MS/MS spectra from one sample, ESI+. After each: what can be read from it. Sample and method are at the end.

{"spectrum": "F1", "precMz": 156.0766, "precursorCharge": "1+", "Mz": [110.0713, 83.0603, 56.9651, 93.0447, 56.0498, 156.0769, 82.0524, 57.0702, 95.0603, 54.0342, 81.0446, 74.9309, 111.0747, 68.0496, 53.0025], "relInt": [999, 368, 336, 225, 225, 196, 146, 88, 88, 81, 81, 80, 53, 44, 42], "label": ["C5H8N3+ histidine immonium", "C4H7N2+ from *Cc1c[nH]cn1", "", "C5H5N2+ (loss of CH5NO2)", "C3H6N+", "precursor", "", "", "C5H7N2+ (loss of CH3NO2)", "C3H4N+", "C4H5N2+ from *Cc1c[nH]cn1", "", "", "C4H6N+ (loss of C2H4N2O2)", ""]}
Call: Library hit: histidine; C6H9N3O2; [M+H]+; NC(Cc1c[nH]cn1)C(=O)O. Retention time: 1.1 min.

{"spectrum": "F2", "precMz": 219.0469, "precursorCharge": "1+", "Mz": [95.0491, 51.0233, 50.0155, 53.0389, 219.0469, 141.0004, 194.9437, 63.9425, 105.0447, 56.9651, 77.0386, 196.9398, 52.0267, 116.9660, 53.0027, 54.0421, 78.0463, 129.0930], "relInt": [999, 869, 653, 612, 536, 462, 330, 244, 147, 145, 116, 64, 53, 52, 38, 33, 32, 28], "label": ["C6H7O+", "C4H3+", "C4H2+•", "C4H5+", "precursor", "C6H5O2S+ (loss of C6H6)", "", "", "", "", "C6H5+", "", "", "", "", "", "", ""]}
Call: Ion formula C12H11O2S+; adduct and structure open. Class: Benzene and substituted derivatives. Retention time: 0.6 min.

{"spectrum": "F3", "precMz": 196.1692, "precursorCharge": "1+", "Mz": [196.1695, 55.0545, 67.0544, 81.0699, 69.0699, 95.0855, 84.0444, 55.0181, 79.0542, 70.0652, 93.0699, 56.0499, 57.0700, 53.0025, 91.0540, 96.9443, 152.8028], "relInt": [999, 238, 151, 146, 106, 93, 87, 53, 31, 27, 23, 21, 16, 15, 14, 13, 12], "label": ["precursor", "C4H7+", "C5H7+", "C6H9+", "C5H9+", "C7H11+", "C4H6NO+", "C3H3O+", "C6H7+", "C4H8N+", "C7H9+", "C3H6N+", "C4H9+", "C3HO+", "C7H7+", "", ""]}
Call: Likely formula C12H21NO ([M+H]+, ion C12H22NO+). Retention time: 0.0 min.
Possible structures for C12H21NO [M+H]+ (probability): 0.17 5-[(E)-oct-1-enyl]pyrrolidin-2-one, CCCCCCC=CC1CCC(=O)N1; 0.83 none of these

{"spectrum": "F4", "precMz": 296.0656, "precursorCharge": "1+", "Mz": [104.1069, 296.0656, 236.9923, 86.0964, 112.8956, 56.0498, 71.0730, 60.0810, 105.1103], "relInt": [999, 790, 321, 206, 95, 94, 32, 29, 26], "label": ["C5H14NO+ choline", "precursor", "C5H11KO6P+ from *CCOP(=O)([O-])OCC(O)CO", "C5H12N+", "", "C3H6N+", "", "", ""]}
Call: [M+K]+ of C8H20NO6P: Glycero-3-phosphocholine, C[N+](C)(C)CCOP(=O)([O-])OCC(O)CO. Retention time: 1.2 min.
Possible structures for C8H20NO6P [M+K]+ (probability): 0.94 Glycero-3-phosphocholine, C[N+](C)(C)CCOP(=O)([O-])OCC(O)CO; 0.06 none of these

{"spectrum": "F5", "precMz": 212.0737, "precursorCharge": "1+", "Mz": [95.0491, 51.0233, 53.0389, 70.0652, 141.0004, 50.0155, 212.0738, 56.9648, 71.0728, 167.1438, 91.9235], "relInt": [999, 552, 513, 440, 337, 312, 306, 182, 84, 78, 74], "label": ["C6H7O+", "C4H3+", "C4H5+", "C4H8N+", "C6H5O2S+ (loss of C4H9N)", "C4H2+•", "precursor", "", "", "", ""]}
Call: Best ion formula, uncertain: C10H14NO2S+. Retention time: 0.2 min.
Possible structures for C10H13NO2S [M+H]+ (probability): 0.44 1-(benzenesulfonyl)pyrrolidine, O=S(=O)(c1ccccc1)N1CCCC1; 0.56 none of these

{"spectrum": "F6", "precMz": 218.1508, "precursorCharge": "1+", "Mz": [51.0233, 95.0490, 53.0389, 50.0155, 218.1512, 96.0524, 141.0003, 194.9433, 52.0266, 63.9425, 143.9997, 105.0446, 161.0257, 54.0423, 142.9959, 56.9653, 77.0386, 106.0483, 160.0223, 86.9967, 201.8640, 57.0701], "relInt": [999, 974, 782, 771, 559, 329, 304, 290, 248, 145, 139, 139, 121, 109, 107, 104, 87, 78, 74, 60, 58, 54], "label": ["C4H3+", "C6H7O+", "C4H5+", "C4H2+•", "precursor", "", "", "", "", "", "", "", "", "", "", "", "C6H5+", "", "", "", "", "C4H9+"]}
Call: Ion formula C12H21NNaO+; adduct and structure open. Another ion of the same compound would help confirm this. Retention time: 0.1 min.

{"spectrum": "F7", "precMz": 184.1693, "precursorCharge": "1+", "Mz": [184.1695, 55.0545, 55.9346, 57.0702, 69.0700, 72.9372, 90.9476, 83.0856, 53.0026, 141.9582, 55.0181, 51.0233, 174.9859, 113.9636, 67.0543, 56.9426, 81.0697, 56.9649, 57.9351, 161.2058, 166.8978, 136.9016], "relInt": [999, 340, 237, 164, 152, 114, 50, 44, 42, 34, 33, 32, 31, 31, 30, 28, 28, 27, 27, 26, 25, 25], "label": ["precursor", "C4H7+", "", "C4H9+", "C5H9+", "", "", "C6H11+", "C3HO+", "", "C3H3O+", "C4H3+", "", "", "C5H7+", "", "C6H9+", "", "", "", "", ""]}
Call: Ion formula C11H22NO+; adduct and structure open. Retention time: 0.9 min.

{"spectrum": "F8", "precMz": 194.1537, "precursorCharge": "1+", "Mz": [194.1538, 58.0653, 51.0233, 107.0488, 93.0698, 81.0697, 67.0544, 50.0155, 79.0542, 95.0490, 56.9650, 55.0546, 135.0438, 118.9545, 98.0599, 70.0650, 84.0808, 146.1908, 122.0230, 69.0703, 55.0184, 66.9386], "relInt": [999, 109, 106, 72, 56, 53, 50, 49, 49, 47, 43, 41, 39, 39, 39, 37, 34, 33, 31, 31, 30, 30], "label": ["precursor", "C3H8N+", "C4H3+", "C7H7O+ (loss of C5H13N)", "C7H9+", "C6H9+", "C5H7+", "C4H2+•", "C6H7+", "C6H7O+ (loss of C6H13N)", "", "C4H7+", "", "", "C5H8NO+ (loss of C7H12)", "C4H8N+", "C5H10N+", "", "", "C5H9+", "C3H3O+", ""]}
Call: Ion formula C12H20NO+; adduct and structure open. Retention time: 0.9 min.

{"spectrum": "F9", "precMz": 162.1123, "precursorCharge": "1+", "Mz": [162.1124, 60.0810, 103.0389, 58.0654, 85.0283, 102.0913, 57.0338, 59.0732, 61.0843], "relInt": [999, 451, 228, 157, 145, 105, 102, 74, 10], "label": ["precursor", "C3H10N+", "C4H7O3+ (loss of C3H9N)", "C3H8N+", "C4H5O2+ (loss of C3H11NO)", "C5H12NO+ (loss of C2H4O2)", "C3H5O+", "", ""]}
Call: Ion formula C7H16NO3+; adduct and structure open. Class: Organonitrogen compounds. Retention time: 1.2 min.

{"spectrum": "F10", "precMz": 189.0867, "precursorCharge": "1+", "Mz": [56.0498, 102.0549, 189.0869, 58.0654, 74.0599, 84.0807, 143.0815, 70.0653], "relInt": [999, 692, 183, 144, 65, 59, 57, 52], "label": ["C3H6N+", "C4H8NO2+ (loss of C3H5NO2)", "precursor", "C3H8N+", "C3H8NO+", "C5H10N+", "C6H11N2O2+ (loss of CH2O2)", "C4H8N+"]}
Call: Ion formula C7H13N2O4+; adduct and structure open. Possibly formed in the source. Retention time: 1.3 min.

{"spectrum": "F11", "precMz": 217.0815, "precursorCharge": "1+", "Mz": [56.0498, 189.0869, 102.0549, 95.0491, 51.0233, 50.0155, 217.0824, 142.9957, 53.0389, 143.0817, 160.0216, 58.0654, 70.0652, 171.0766, 105.0446, 96.0521, 74.0600, 190.0883, 72.0807, 77.0386], "relInt": [999, 460, 456, 223, 180, 149, 119, 110, 103, 101, 99, 89, 68, 34, 30, 26, 23, 22, 21, 21], "label": ["C3H6N+", "C7H13N2O4+ (loss of CO)", "C4H8NO2+", "C6H7O+", "C4H3+", "C4H2+•", "precursor", "", "C4H5+", "C6H11N2O2+ (loss of C2H2O3)", "", "C3H8N+", "C4H8N+", "", "", "", "", "", "", ""]}
Call: Likely formula C8H12N2O5 ([M+H]+, ion C8H13N2O5+). Class: Carboxylic acids and derivatives. Retention time: 1.3 min.
Possible structures (probability): 0.15 2-[4-(carboxymethyl)-3-oxopiperazin-1-yl]acetic acid, O=C(O)CN1CCN(CC(=O)O)C(=O)C1 as [M+H]+; 0.05 Ethylenediaminetriacetic acid, O=C(O)CNCCN(CC(=O)O)CC(=O)O as [M+H-H2O]+; 0.80 none of these

{"spectrum": "F12", "precMz": 147.0763, "precursorCharge": "1+", "Mz": [84.0443, 130.0498, 56.0498, 84.0807, 101.0709, 102.0552, 147.0762, 85.0476, 131.0531], "relInt": [999, 504, 325, 68, 44, 36, 34, 25, 25], "label": ["C4H6NO+ (loss of CH5NO2)", "C5H8NO3+ (loss of NH3)", "C3H6N+ (loss of C2H5NO3)", "", "C4H9N2O+ (loss of CH2O2)", "", "precursor", "", ""]}
Call: [M+H]+ of C5H10N2O3: Glutamine, NC(=O)CCC(N)C(=O)O. Class: Carboxylic acids and derivatives. Retention time: 1.2 min.
Possible structures for C5H10N2O3 [M+H]+ (probability): 0.92 Glutamine, NC(=O)CCC(N)C(=O)O; 0.08 none of these

{"spectrum": "F13", "precMz": 293.0974, "precursorCharge": "1+", "Mz": [160.0603, 132.0654, 293.0977, 86.0600, 56.0498, 74.0600, 114.0549, 88.0393, 60.0446, 102.0548, 161.0642, 104.0705, 247.0924, 133.0693], "relInt": [999, 665, 426, 309, 238, 213, 166, 128, 109, 93, 57, 34, 28, 27], "label": ["C6H10NO4+ from *CCN(CC(=O)O)CC(=O)O", "C5H10NO3+", "precursor", "C4H8NO+", "C3H6N+", "C3H8NO+", "C5H8NO2+", "C3H6NO2+", "C2H6NO+", "C4H8NO2+", "", "C4H10NO2+", "C9H15N2O6+ (loss of CH2O2)", ""]}
Call: [M+H]+ of EDTA (C10H16N2O8); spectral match. O=C(O)CN(CCN(CC(=O)O)CC(=O)O)CC(=O)O. Retention time: 1.2 min.

{"spectrum": "F14", "precMz": 219.0469, "precursorCharge": "1+", "Mz": [95.0491, 51.0233, 50.0155, 53.0390, 141.0005, 219.0474, 105.0447, 194.9436, 56.9650, 63.9425, 216.0863, 70.8799, 57.0701, 63.9314], "relInt": [999, 754, 451, 383, 307, 281, 229, 127, 112, 100, 61, 50, 47, 45], "label": ["C6H7O+", "C4H3+", "C4H2+•", "C4H5+", "C6H5O2S+ (loss of C6H6)", "precursor", "", "", "", "", "", "", "", ""]}
Call: Ion formula C12H11O2S+; adduct and structure open. Class: Benzene and substituted derivatives. Retention time: 0.9 min.

{"spectrum": "F15", "precMz": 196.1693, "precursorCharge": "1+", "Mz": [196.1696, 55.0545, 67.0544, 81.0700, 95.0854, 84.0443, 79.0542, 69.0700, 53.0025, 55.0181, 70.0651, 53.0388, 83.0856, 93.0698, 56.0497, 51.0234, 58.9421], "relInt": [999, 209, 156, 119, 111, 86, 65, 54, 32, 32, 26, 25, 21, 18, 16, 12, 11], "label": ["precursor", "C4H7+", "C5H7+", "C6H9+", "C7H11+", "C4H6NO+", "C6H7+", "C5H9+", "C3HO+", "C3H3O+", "C4H8N+", "C4H5+", "C6H11+", "C7H9+", "C3H6N+", "C4H3+", ""]}
Call: Likely formula C12H21NO ([M+H]+, ion C12H22NO+). Retention time: 0.4 min.
Possible structures for C12H21NO [M+H]+ (probability): 0.16 5-[(E)-oct-1-enyl]pyrrolidin-2-one, CCCCCCC=CC1CCC(=O)N1; 0.84 none of these

{"spectrum": "F16", "precMz": 171.1489, "precursorCharge": "1+", "Mz": [72.0444, 55.0545, 171.1484, 89.0708, 55.9347, 83.0853, 148.9768, 53.0026, 69.0700, 125.9605, 53.0388, 71.9293, 95.0489, 56.9651, 130.9663, 57.0701, 50.0156, 51.0233, 90.9477, 84.0444, 107.9501, 72.9370], "relInt": [999, 784, 640, 538, 238, 184, 176, 144, 141, 136, 134, 130, 125, 106, 87, 72, 71, 70, 68, 64, 60, 36], "label": ["C3H6NO+ (loss of C6H13N)", "C4H7+", "precursor", "C3H9N2O+ (loss of C6H10)", "", "C6H11+ (loss of C3H8N2O)", "", "C3HO+", "C5H9+", "", "C4H5+", "", "", "", "", "C4H9+", "", "C4H3+", "", "C4H6NO+ (loss of C5H13N)", "", ""]}
Call: Likely formula C9H18N2O ([M+H]+, ion C9H19N2O+). Retention time: 0.9 min.
Possible structures for C9H18N2O [M+H]+ (probability): 0.31 3-Cyclohexyl-1,1-dimethylurea, CN(C)C(=O)NC1CCCCC1; 0.03 N,N,4,4,6-pentamethyl-5,6-dihydro-1,3-oxazin-2-amine, CC1CC(C)(C)N=C(N(C)C)O1; 0.66 none of these

{"spectrum": "F17", "precMz": 132.0765, "precursorCharge": "1+", "Mz": [90.0549, 132.0765, 58.0654, 86.0600, 68.0495, 70.0653, 74.0236], "relInt": [999, 529, 118, 110, 45, 34, 21], "label": ["C3H8NO2+ (loss of CH2N2)", "precursor", "C3H8N+ (loss of CH2N2O2)", "", "", "", ""]}
Call: Tentative: Creatine (C4H9N3O2, [M+H]+), C(C(=O)O)N(C)C(=N)N, or a close isomer. Retention time: 1.3 min.

{"spectrum": "F18", "precMz": 95.0489, "precursorCharge": "1+", "Mz": [95.0490, 51.0233, 53.0389, 50.0155, 53.0026, 77.0384, 70.9419, 67.0544, 91.9245], "relInt": [999, 690, 266, 145, 63, 55, 38, 36, 32], "label": ["precursor", "C4H3+ (loss of C2H4O)", "C4H5+ (loss of C2H2O)", "C4H2+•", "C3HO+ (loss of C3H6)", "C6H5+ (loss of H2O)", "", "C5H7+ (loss of CO)", ""]}
Call: Ion formula C6H7O+; adduct and structure open. Class: Phenols. Retention time: 0.2 min.

{"spectrum": "F19", "precMz": 184.1693, "precursorCharge": "1+", "Mz": [184.1696, 55.0545, 55.9347, 57.0701, 69.0701, 72.9371, 113.9637, 53.0025, 83.0854, 57.9350, 55.0183, 56.9425, 93.0700, 53.0388, 112.9234], "relInt": [999, 377, 313, 196, 174, 156, 118, 55, 44, 36, 32, 32, 30, 23, 22], "label": ["precursor", "C4H7+", "", "C4H9+", "C5H9+", "", "", "C3HO+", "C6H11+", "", "C3H3O+", "", "C7H9+ (loss of C4H13NO)", "C4H5+", ""]}
Call: Ion formula C11H22NO+; adduct and structure open. Retention time: 0.5 min.

{"spectrum": "F20", "precMz": 194.1177, "precursorCharge": "1+", "Mz": [194.1177, 67.0544, 51.0233, 107.0492, 135.0441, 70.0652, 58.0655, 50.0156, 79.0542, 53.0026, 95.0488, 55.0182, 55.0545, 53.0391, 66.9383, 135.9298], "relInt": [999, 878, 845, 469, 409, 395, 359, 343, 332, 311, 303, 253, 246, 223, 197, 186], "label": ["precursor", "C5H7+", "C4H3+", "C7H7O+ (loss of C4H9NO)", "C8H7O2+ (loss of C3H9N)", "C4H8N+", "C3H8N+", "C4H2+•", "C6H7+", "C3HO+", "C6H7O+ (loss of C5H9NO)", "C3H3O+", "C4H7+", "C4H5+", "", ""]}
Call: Ion formula C11H16NO2+; adduct and structure open. Retention time: 0.8 min.

{"spectrum": "F21", "precMz": 104.1069, "precursorCharge": "1+", "Mz": [104.1069, 60.0810, 58.0654, 59.0732, 61.0844], "relInt": [999, 340, 330, 19, 7], "label": ["precursor", "C3H10N+ (loss of C2H4O)", "C3H8N+ (loss of C2H6O)", "", ""]}
Call: Ion formula C5H14NO+; adduct and structure open. Class: Organonitrogen compounds. Possibly formed in the source. Retention time: 1.2 min.

{"spectrum": "F22", "precMz": 129.0657, "precursorCharge": "1+", "Mz": [83.0603, 56.0498, 84.0443, 129.0658, 84.0807, 84.0638], "relInt": [999, 492, 357, 244, 76, 54], "label": ["C4H7N2+ (loss of CH2O2)", "C3H6N+ (loss of C2H3NO2)", "C4H6NO+ (loss of CH3NO)", "precursor", "", ""]}
Call: Ion formula C5H9N2O2+; adduct and structure open. Class: Carboxylic acids and derivatives. Retention time: 1.2 min.
Possible structures (probability): 0.30 Glutamine, NC(=O)CCC(N)C(=O)O as [M+H-H2O]+; 0.17 2-Amino-4-cyanobutanoic acid, N#CCCC(N)C(=O)O as [M+H]+; 0.06 5-amino-3,4-dihydro-2H-pyrrole-2-carboxylic acid, NC1=NC(C(=O)O)CC1 as [M+H]+; 0.47 none of these

{"spectrum": "F23", "precMz": 210.0583, "precursorCharge": "1+", "Mz": [95.0491, 51.0233, 56.9651, 141.0003, 50.0155, 53.0389, 116.9661, 63.9425, 57.0703, 55.9347, 144.9608, 210.0583, 69.0573, 186.9649, 203.9383, 97.0076, 105.0447, 53.0025, 176.9809, 90.9477, 190.9338, 55.0545], "relInt": [999, 921, 911, 705, 684, 621, 460, 395, 326, 318, 318, 313, 281, 243, 236, 229, 221, 197, 109, 109, 97, 95], "label": ["C6H7O+", "C4H3+", "", "C6H5O2S+ (loss of C4H7N)", "C4H2+•", "C4H5+", "", "", "C4H9+", "", "", "precursor", "", "", "", "", "", "C3HO+", "", "", "", "C4H7+"]}
Call: Ion formula C10H12NO2S+; adduct and structure open. Another ion of the same compound would help confirm this. Retention time: 0.4 min.

{"spectrum": "F24", "precMz": 95.0490, "precursorCharge": "1+", "Mz": [95.0491, 51.0233, 53.0389, 50.0156, 53.0026, 67.0543, 77.0385, 55.0182, 56.9651, 65.0388, 55.0546, 53.9394, 65.0023, 52.0265], "relInt": [999, 596, 210, 143, 129, 88, 73, 44, 32, 32, 26, 25, 21, 19], "label": ["precursor", "C4H3+ (loss of C2H4O)", "C4H5+ (loss of C2H2O)", "C4H2+•", "C3HO+ (loss of C3H6)", "C5H7+ (loss of CO)", "C6H5+ (loss of H2O)", "C3H3O+ (loss of C3H4)", "", "C5H5+ (loss of CH2O)", "", "", "", ""]}
Call: Ion formula C6H7O+; adduct and structure open. Possibly formed in the source. Retention time: 0.6 min.

{"spectrum": "F25", "precMz": 280.0918, "precursorCharge": "1+", "Mz": [280.0920, 104.1069, 221.0184, 86.0964, 96.9219, 56.0498, 71.0730, 60.0809, 221.0388, 58.0655, 222.0229, 78.0293, 105.1106, 82.9449], "relInt": [999, 867, 525, 302, 185, 133, 36, 34, 30, 28, 26, 20, 18, 18], "label": ["precursor", "C5H14NO+ choline", "C5H11NaO6P+ from *CCOP(=O)([O-])OCC(O)CO", "C5H12N+", "", "", "", "C3H10N+ protonated trimethylamine", "", "C3H8N+ dimethyliminium", "", "", "", ""]}
Call: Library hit: Glycero-3-phosphocholine; C8H20NO6P; [M+Na]+; C[N+](C)(C)CCOP(=O)([O-])OCC(O)CO. Class: Lipids and lipid-like molecules > Glycerophospholipids. Retention time: 1.2 min.

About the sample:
Source: Homo sapiens
Acquired on: Q Exactive
Material: plasma
Clinical group: first episode psychosis
Project: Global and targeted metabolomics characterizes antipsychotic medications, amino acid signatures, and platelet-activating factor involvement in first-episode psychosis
